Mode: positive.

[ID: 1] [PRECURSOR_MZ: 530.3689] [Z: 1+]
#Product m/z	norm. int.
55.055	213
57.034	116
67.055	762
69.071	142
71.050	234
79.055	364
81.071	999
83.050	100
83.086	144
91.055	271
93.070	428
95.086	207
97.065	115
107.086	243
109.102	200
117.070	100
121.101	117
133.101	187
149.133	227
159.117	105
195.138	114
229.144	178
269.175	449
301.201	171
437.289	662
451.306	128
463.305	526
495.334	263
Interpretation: Likely formula C28H48O8 ([M+NH4]+, ion C28H52NO8+). Energy setting: 27.5.
Fragment ions: 55.055 = C4H7+ | 57.034 = C3H5O+ | 67.055 = C5H7+ | 69.071 = C5H9+ | 71.050 = C4H7O+ | 79.055 = C6H7+ | 81.071 = C6H9+ | 83.050 = C5H7O+ | 83.086 = C6H11+ | 91.055 = C7H7+ | 93.070 = C7H9+ | 95.086 = C7H11+ | 97.065 = C6H9O+ | 107.086 = C8H11+ | 109.102 = C8H13+ | 117.070 = C9H9+ | 121.101 = C9H13+ | 133.101 = C10H13+ | 149.133 = C11H17+ | 159.117 = C12H15+ | 195.138 = C12H19O2+ | 229.144 = C12H21O4+ | 269.175 = C15H25O4+ | 301.201 = C16H29O5+ | 437.289 = C25H41O6+ (loss of C3H11NO2) | 451.306 = C26H43O6+ (loss of C2H9NO2) | 463.305 = C27H43O6+ (loss of CH9NO2)

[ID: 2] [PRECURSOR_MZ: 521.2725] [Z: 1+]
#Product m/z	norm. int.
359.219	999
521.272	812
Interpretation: Likely formula C26H42O9 ([M+Na]+, ion C26H42NaO9+). Energy setting: 27.5.
Fragment ions: 359.219 = C20H32NaO4+ | 521.272 = C26H42NaO9+ (precursor)

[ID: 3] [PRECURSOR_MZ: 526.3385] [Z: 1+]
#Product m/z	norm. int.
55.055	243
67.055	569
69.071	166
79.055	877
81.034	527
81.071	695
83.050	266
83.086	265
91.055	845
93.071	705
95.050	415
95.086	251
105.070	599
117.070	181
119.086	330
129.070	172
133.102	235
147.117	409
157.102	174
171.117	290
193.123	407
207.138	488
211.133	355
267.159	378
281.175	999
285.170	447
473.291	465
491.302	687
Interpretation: Likely formula C28H44O8 ([M+NH4]+, ion C28H48NO8+). Energy setting: 27.5.
Fragment ions: 55.055 = C4H7+ | 67.055 = C5H7+ | 69.071 = C5H9+ | 79.055 = C6H7+ | 81.034 = C5H5O+ | 81.071 = C6H9+ | 83.050 = C5H7O+ | 83.086 = C6H11+ | 91.055 = C7H7+ | 93.071 = C7H9+ | 95.050 = C6H7O+ | 95.086 = C7H11+ | 105.070 = C8H9+ | 117.070 = C9H9+ | 119.086 = C9H11+ | 129.070 = C10H9+ | 133.102 = C10H13+ | 147.117 = C11H15+ | 157.102 = C12H13+ | 171.117 = C13H15+ | 193.123 = C12H17O2+ | 207.138 = C13H19O2+ | 211.133 = C12H19O3+ | 267.159 = C15H23O4+ | 281.175 = C16H25O4+ | 285.170 = C15H25O5+ | 473.291 = C28H41O6+ (loss of 2 H2O + NH3) | 491.302 = C28H43O7+ (loss of H2O + NH3)

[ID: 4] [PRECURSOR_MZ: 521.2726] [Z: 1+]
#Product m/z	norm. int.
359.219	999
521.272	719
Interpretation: Likely formula C26H42O9 ([M+Na]+, ion C26H42NaO9+). Energy setting: 27.5.
Fragment ions: 359.219 = C20H32NaO4+ | 521.272 = C26H42NaO9+ (precursor)

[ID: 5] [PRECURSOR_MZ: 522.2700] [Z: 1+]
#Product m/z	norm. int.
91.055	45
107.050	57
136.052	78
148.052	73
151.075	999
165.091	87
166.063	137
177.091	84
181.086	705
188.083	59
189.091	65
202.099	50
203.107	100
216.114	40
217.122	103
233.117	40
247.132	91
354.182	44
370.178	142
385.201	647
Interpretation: Likely formula C27H36O9 ([M+NH4]+, ion C27H40NO9+). Energy setting: 27.5.
Fragment ions: 91.055 = C7H7+ | 107.050 = C7H7O+ | 151.075 = C9H11O2+ | 165.091 = C10H13O2+ | 166.063 = C9H10O3+• | 177.091 = C11H13O2+ | 181.086 = C10H13O3+ | 189.091 = C12H13O2+ | 203.107 = C13H15O2+ | 217.122 = C14H17O2+ | 233.117 = C14H17O3+ | 247.132 = C15H19O3+ | 370.178 = C22H26O5+• | 385.201 = C23H29O5+
Possible structures for C27H36O9 [M+NH4]+ (probability): COc1ccc(CC(COC(C)=O)C(COC(C)=O)Cc2cc(OC)c(OC)c(OC)c2)cc1OC (0.50) | other (0.50)

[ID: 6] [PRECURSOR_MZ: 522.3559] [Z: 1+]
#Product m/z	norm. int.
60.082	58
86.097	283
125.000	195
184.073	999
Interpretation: lysophosphatidylcholine; LPC 18:1; C26H52NO7P; [M+H]+. Energy setting: 27.5.
Fragment ions: 60.082 = C3H10N+ | 86.097 = C5H12N+ | 125.000 = C2H6O4P+ | 184.073 = C5H15NO4P+

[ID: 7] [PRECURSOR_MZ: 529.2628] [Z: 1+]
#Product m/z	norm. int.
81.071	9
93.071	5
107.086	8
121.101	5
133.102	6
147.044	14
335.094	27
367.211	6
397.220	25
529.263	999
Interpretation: Likely formula C24H42O11 ([M+Na]+, ion C24H42NaO11+). Energy setting: 27.5.
Fragment ions: 81.071 = C6H9+ | 93.071 = C7H9+ | 107.086 = C8H11+ | 121.101 = C9H13+ | 133.102 = C10H13+ | 147.044 = C9H7O2+ | 335.094 = C11H20NaO10+ | 367.211 = C20H31O6+ | 397.220 = C19H34NaO7+ | 529.263 = C24H42NaO11+ (precursor)

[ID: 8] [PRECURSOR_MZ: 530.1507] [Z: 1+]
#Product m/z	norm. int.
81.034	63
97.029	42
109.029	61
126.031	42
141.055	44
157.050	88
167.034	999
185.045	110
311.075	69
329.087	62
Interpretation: Likely formula C22H24O14 ([M+NH4]+, ion C22H28NO14+). Energy setting: 27.5.
Fragment ions: 81.034 = C5H5O+ | 97.029 = C5H5O2+ | 109.029 = C6H5O2+ | 141.055 = C7H9O3+ | 157.050 = C7H9O4+ | 167.034 = C8H7O4+ | 185.045 = C8H9O5+ | 311.075 = C14H15O8+ | 329.087 = C14H17O9+

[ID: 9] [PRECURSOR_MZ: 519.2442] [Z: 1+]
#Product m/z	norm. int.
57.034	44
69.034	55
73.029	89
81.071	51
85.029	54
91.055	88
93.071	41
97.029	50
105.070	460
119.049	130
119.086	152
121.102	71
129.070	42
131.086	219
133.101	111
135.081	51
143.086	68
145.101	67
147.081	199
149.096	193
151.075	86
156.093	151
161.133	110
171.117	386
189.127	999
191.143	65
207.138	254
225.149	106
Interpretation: Ion formula C24H39O12+; adduct and structure open. Energy setting: 27.5.
Fragment ions: 57.034 = C3H5O+ | 69.034 = C4H5O+ | 73.029 = C3H5O2+ | 81.071 = C6H9+ | 85.029 = C4H5O2+ | 91.055 = C7H7+ | 93.071 = C7H9+ | 97.029 = C5H5O2+ | 105.070 = C8H9+ | 119.049 = C8H7O+ | 119.086 = C9H11+ | 121.102 = C9H13+ | 129.070 = C10H9+ | 131.086 = C10H11+ | 133.101 = C10H13+ | 135.081 = C9H11O+ | 143.086 = C11H11+ | 145.101 = C11H13+ | 147.081 = C10H11O+ | 149.096 = C10H13O+ | 151.075 = C9H11O2+ | 156.093 = C12H12+• | 161.133 = C12H17+ | 171.117 = C13H15+ | 189.127 = C13H17O+ | 191.143 = C13H19O+ | 207.138 = C13H19O2+ | 225.149 = C13H21O3+

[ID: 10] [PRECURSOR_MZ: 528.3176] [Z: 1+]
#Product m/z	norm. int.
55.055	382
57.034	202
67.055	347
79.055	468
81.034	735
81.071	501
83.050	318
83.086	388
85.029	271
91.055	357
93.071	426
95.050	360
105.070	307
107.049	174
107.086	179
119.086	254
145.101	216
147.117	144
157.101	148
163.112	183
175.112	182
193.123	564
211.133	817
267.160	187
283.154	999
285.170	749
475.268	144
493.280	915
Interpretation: Likely formula C27H42O9 ([M+NH4]+, ion C27H46NO9+). Energy setting: 27.5.
Fragment ions: 57.034 = C3H5O+ | 67.055 = C5H7+ | 79.055 = C6H7+ | 81.034 = C5H5O+ | 81.071 = C6H9+ | 83.050 = C5H7O+ | 83.086 = C6H11+ | 85.029 = C4H5O2+ | 91.055 = C7H7+ | 93.071 = C7H9+ | 95.050 = C6H7O+ | 105.070 = C8H9+ | 107.049 = C7H7O+ | 107.086 = C8H11+ | 119.086 = C9H11+ | 145.101 = C11H13+ | 147.117 = C11H15+ | 157.101 = C12H13+ | 163.112 = C11H15O+ | 175.112 = C12H15O+ | 193.123 = C12H17O2+ | 211.133 = C12H19O3+ | 267.160 = C15H23O4+ | 283.154 = C15H23O5+ | 285.170 = C15H25O5+ | 475.268 = C27H39O7+ (loss of 2 H2O + NH3) | 493.280 = C27H41O8+ (loss of H2O + NH3)

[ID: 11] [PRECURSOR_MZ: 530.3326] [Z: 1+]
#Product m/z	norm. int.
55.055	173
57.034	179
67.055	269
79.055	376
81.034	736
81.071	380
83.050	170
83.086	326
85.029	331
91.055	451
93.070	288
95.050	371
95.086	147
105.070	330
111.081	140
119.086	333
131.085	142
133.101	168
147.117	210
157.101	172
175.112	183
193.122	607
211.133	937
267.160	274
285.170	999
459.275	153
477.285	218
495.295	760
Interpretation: Likely formula C27H44O9 ([M+NH4]+, ion C27H48NO9+). Energy setting: 27.5.
Fragment ions: 55.055 = C4H7+ | 57.034 = C3H5O+ | 67.055 = C5H7+ | 79.055 = C6H7+ | 81.034 = C5H5O+ | 81.071 = C6H9+ | 83.050 = C5H7O+ | 83.086 = C6H11+ | 85.029 = C4H5O2+ | 91.055 = C7H7+ | 93.070 = C7H9+ | 95.050 = C6H7O+ | 95.086 = C7H11+ | 105.070 = C8H9+ | 111.081 = C7H11O+ | 119.086 = C9H11+ | 131.085 = C10H11+ | 133.101 = C10H13+ | 147.117 = C11H15+ | 157.101 = C12H13+ | 175.112 = C12H15O+ | 193.122 = C12H17O2+ | 211.133 = C12H19O3+ | 267.160 = C15H23O4+ | 285.170 = C15H25O5+ | 459.275 = C27H39O6+ (loss of H9NO3) | 477.285 = C27H41O7+ (loss of 2 H2O + NH3) | 495.295 = C27H43O8+ (loss of H2O + NH3)

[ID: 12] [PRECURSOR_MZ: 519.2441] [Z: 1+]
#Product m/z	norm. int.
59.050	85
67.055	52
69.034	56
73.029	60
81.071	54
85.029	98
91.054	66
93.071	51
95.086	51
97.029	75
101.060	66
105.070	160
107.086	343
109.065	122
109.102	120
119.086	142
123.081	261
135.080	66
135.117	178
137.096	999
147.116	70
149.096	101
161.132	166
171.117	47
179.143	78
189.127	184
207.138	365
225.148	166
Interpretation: Ion formula C24H39O12+; adduct and structure open. Energy setting: 27.5.
Fragment ions: 59.050 = C3H7O+ | 67.055 = C5H7+ | 69.034 = C4H5O+ | 73.029 = C3H5O2+ | 81.071 = C6H9+ | 85.029 = C4H5O2+ | 91.054 = C7H7+ | 93.071 = C7H9+ | 95.086 = C7H11+ | 97.029 = C5H5O2+ | 101.060 = C5H9O2+ | 105.070 = C8H9+ | 107.086 = C8H11+ | 109.065 = C7H9O+ | 109.102 = C8H13+ | 119.086 = C9H11+ | 123.081 = C8H11O+ | 135.080 = C9H11O+ | 135.117 = C10H15+ | 137.096 = C9H13O+ | 147.116 = C11H15+ | 149.096 = C10H13O+ | 161.132 = C12H17+ | 171.117 = C13H15+ | 179.143 = C12H19O+ | 189.127 = C13H17O+ | 207.138 = C13H19O2+ | 225.148 = C13H21O3+

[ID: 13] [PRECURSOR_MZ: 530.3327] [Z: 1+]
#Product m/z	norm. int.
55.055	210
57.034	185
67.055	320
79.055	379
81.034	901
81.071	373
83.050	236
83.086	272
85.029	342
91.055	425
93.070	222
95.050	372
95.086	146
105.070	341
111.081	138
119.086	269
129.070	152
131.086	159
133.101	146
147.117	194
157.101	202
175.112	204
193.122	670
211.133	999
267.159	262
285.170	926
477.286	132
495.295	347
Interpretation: Likely formula C27H44O9 ([M+NH4]+, ion C27H48NO9+). Energy setting: 27.5.
Fragment ions: 55.055 = C4H7+ | 57.034 = C3H5O+ | 67.055 = C5H7+ | 79.055 = C6H7+ | 81.034 = C5H5O+ | 81.071 = C6H9+ | 83.050 = C5H7O+ | 83.086 = C6H11+ | 85.029 = C4H5O2+ | 91.055 = C7H7+ | 93.070 = C7H9+ | 95.050 = C6H7O+ | 95.086 = C7H11+ | 105.070 = C8H9+ | 111.081 = C7H11O+ | 119.086 = C9H11+ | 129.070 = C10H9+ | 131.086 = C10H11+ | 133.101 = C10H13+ | 147.117 = C11H15+ | 157.101 = C12H13+ | 175.112 = C12H15O+ | 193.122 = C12H17O2+ | 211.133 = C12H19O3+ | 267.159 = C15H23O4+ | 285.170 = C15H25O5+ | 477.286 = C27H41O7+ (loss of 2 H2O + NH3) | 495.295 = C27H43O8+ (loss of H2O + NH3)

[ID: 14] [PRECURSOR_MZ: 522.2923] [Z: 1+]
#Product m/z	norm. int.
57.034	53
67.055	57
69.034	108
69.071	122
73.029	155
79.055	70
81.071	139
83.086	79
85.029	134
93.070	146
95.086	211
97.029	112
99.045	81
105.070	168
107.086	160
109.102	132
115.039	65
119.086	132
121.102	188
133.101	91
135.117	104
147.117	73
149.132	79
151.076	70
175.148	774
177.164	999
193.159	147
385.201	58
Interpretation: Likely formula C24H40O11 ([M+NH4]+, ion C24H44NO11+). Energy setting: 27.5.
Fragment ions: 57.034 = C3H5O+ | 67.055 = C5H7+ | 69.034 = C4H5O+ | 69.071 = C5H9+ | 73.029 = C3H5O2+ | 79.055 = C6H7+ | 81.071 = C6H9+ | 83.086 = C6H11+ | 85.029 = C4H5O2+ | 93.070 = C7H9+ | 95.086 = C7H11+ | 97.029 = C5H5O2+ | 99.045 = C5H7O2+ | 105.070 = C8H9+ | 107.086 = C8H11+ | 109.102 = C8H13+ | 115.039 = C5H7O3+ | 119.086 = C9H11+ | 121.102 = C9H13+ | 133.101 = C10H13+ | 135.117 = C10H15+ | 147.117 = C11H15+ | 149.132 = C11H17+ | 151.076 = C9H11O2+ | 175.148 = C13H19+ | 177.164 = C13H21+ | 193.159 = C13H21O+

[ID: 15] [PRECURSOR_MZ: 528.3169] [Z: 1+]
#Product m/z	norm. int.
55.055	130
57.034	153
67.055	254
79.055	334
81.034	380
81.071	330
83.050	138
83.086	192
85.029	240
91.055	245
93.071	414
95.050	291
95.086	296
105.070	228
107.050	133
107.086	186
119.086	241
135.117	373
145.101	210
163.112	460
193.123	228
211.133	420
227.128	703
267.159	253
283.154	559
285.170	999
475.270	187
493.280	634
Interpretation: Likely formula C27H42O9 ([M+NH4]+, ion C27H46NO9+). Energy setting: 27.5.
Fragment ions: 55.055 = C4H7+ | 57.034 = C3H5O+ | 67.055 = C5H7+ | 79.055 = C6H7+ | 81.034 = C5H5O+ | 81.071 = C6H9+ | 83.050 = C5H7O+ | 83.086 = C6H11+ | 85.029 = C4H5O2+ | 91.055 = C7H7+ | 93.071 = C7H9+ | 95.050 = C6H7O+ | 95.086 = C7H11+ | 105.070 = C8H9+ | 107.050 = C7H7O+ | 107.086 = C8H11+ | 119.086 = C9H11+ | 135.117 = C10H15+ | 145.101 = C11H13+ | 163.112 = C11H15O+ | 193.123 = C12H17O2+ | 211.133 = C12H19O3+ | 227.128 = C12H19O4+ | 267.159 = C15H23O4+ | 283.154 = C15H23O5+ | 285.170 = C15H25O5+ | 475.270 = C27H39O7+ (loss of 2 H2O + NH3) | 493.280 = C27H41O8+ (loss of H2O + NH3)

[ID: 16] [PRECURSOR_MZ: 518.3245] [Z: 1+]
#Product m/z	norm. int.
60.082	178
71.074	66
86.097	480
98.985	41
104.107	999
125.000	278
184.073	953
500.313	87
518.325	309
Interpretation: Level 3: LPC 18:3 | C26H48NO7P | [M+H]+. Double-bond position and branching are not determined. Energy setting: 27.5.
Fragment ions: 60.082 = C3H10N+ | 86.097 = C5H12N+ | 98.985 = H4O4P+ | 104.107 = C5H14NO+ | 125.000 = C2H6O4P+ | 184.073 = C5H15NO4P+ | 500.313 = C26H47NO6P+ (loss of H2O) | 518.325 = C26H49NO7P+ (precursor)

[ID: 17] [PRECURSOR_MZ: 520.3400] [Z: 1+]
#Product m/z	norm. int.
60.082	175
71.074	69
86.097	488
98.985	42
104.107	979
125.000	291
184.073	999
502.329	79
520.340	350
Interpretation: Lipid: LPC 18:2 (C26H50NO7P, [M+H]+). Energy setting: 27.5.
Fragment ions: 60.082 = C3H10N+ | 86.097 = C5H12N+ | 98.985 = H4O4P+ | 104.107 = C5H14NO+ | 125.000 = C2H6O4P+ | 184.073 = C5H15NO4P+ | 502.329 = C26H49NO6P+ (loss of H2O) | 520.340 = C26H51NO7P+ (precursor)

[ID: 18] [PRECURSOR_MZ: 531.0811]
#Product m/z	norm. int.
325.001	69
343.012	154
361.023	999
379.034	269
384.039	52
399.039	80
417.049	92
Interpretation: No annotation. Energy setting: 27.5.

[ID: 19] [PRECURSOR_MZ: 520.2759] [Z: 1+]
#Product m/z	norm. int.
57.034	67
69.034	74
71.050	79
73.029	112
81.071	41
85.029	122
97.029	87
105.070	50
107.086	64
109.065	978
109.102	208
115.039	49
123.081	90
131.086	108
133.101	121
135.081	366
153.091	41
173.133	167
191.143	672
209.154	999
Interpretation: Likely formula C24H38O11 ([M+NH4]+, ion C24H42NO11+). Energy setting: 27.5.
Fragment ions: 57.034 = C3H5O+ | 69.034 = C4H5O+ | 71.050 = C4H7O+ | 73.029 = C3H5O2+ | 81.071 = C6H9+ | 85.029 = C4H5O2+ | 97.029 = C5H5O2+ | 105.070 = C8H9+ | 107.086 = C8H11+ | 109.065 = C7H9O+ | 109.102 = C8H13+ | 115.039 = C5H7O3+ | 123.081 = C8H11O+ | 131.086 = C10H11+ | 133.101 = C10H13+ | 135.081 = C9H11O+ | 153.091 = C9H13O2+ | 173.133 = C13H17+ | 191.143 = C13H19O+ | 209.154 = C13H21O2+

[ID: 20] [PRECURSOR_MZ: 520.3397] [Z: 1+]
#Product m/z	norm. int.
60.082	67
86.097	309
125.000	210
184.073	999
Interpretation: lysophosphatidylcholine; LPC 18:2; C26H50NO7P; [M+H]+. The chain is known only by its carbons and double bonds. Energy setting: 27.5.
Fragment ions: 60.082 = C3H10N+ | 86.097 = C5H12N+ | 125.000 = C2H6O4P+ | 184.073 = C5H15NO4P+

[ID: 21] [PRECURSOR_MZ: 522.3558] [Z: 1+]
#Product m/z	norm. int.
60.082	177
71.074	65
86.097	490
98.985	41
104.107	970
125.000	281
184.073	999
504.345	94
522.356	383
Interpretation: LPC 18:1, C26H52NO7P, [M+H]+; lysophosphatidylcholine by its class-specific fragments. Double-bond position and branching are not determined. Energy setting: 27.5.
Fragment ions: 60.082 = C3H10N+ | 86.097 = C5H12N+ | 98.985 = H4O4P+ | 104.107 = C5H14NO+ | 125.000 = C2H6O4P+ | 184.073 = C5H15NO4P+ | 504.345 = C26H51NO6P+ (loss of H2O) | 522.356 = C26H53NO7P+ (precursor)

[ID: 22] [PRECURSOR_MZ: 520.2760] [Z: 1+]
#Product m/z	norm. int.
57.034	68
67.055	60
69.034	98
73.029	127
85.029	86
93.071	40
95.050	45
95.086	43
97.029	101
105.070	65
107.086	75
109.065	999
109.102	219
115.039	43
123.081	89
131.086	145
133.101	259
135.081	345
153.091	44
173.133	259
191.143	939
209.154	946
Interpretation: Likely formula C24H38O11 ([M+NH4]+, ion C24H42NO11+). Energy setting: 27.5.
Fragment ions: 57.034 = C3H5O+ | 67.055 = C5H7+ | 69.034 = C4H5O+ | 73.029 = C3H5O2+ | 85.029 = C4H5O2+ | 93.071 = C7H9+ | 95.050 = C6H7O+ | 95.086 = C7H11+ | 97.029 = C5H5O2+ | 105.070 = C8H9+ | 107.086 = C8H11+ | 109.065 = C7H9O+ | 109.102 = C8H13+ | 115.039 = C5H7O3+ | 123.081 = C8H11O+ | 131.086 = C10H11+ | 133.101 = C10H13+ | 135.081 = C9H11O+ | 153.091 = C9H13O2+ | 173.133 = C13H17+ | 191.143 = C13H19O+ | 209.154 = C13H21O2+

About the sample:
Study organism: Bergenia purpurascens
Instrument: Q Exactive
Data set: Reference metabolome of Bergenia purpurascens, several tissues, redundant spectra removed
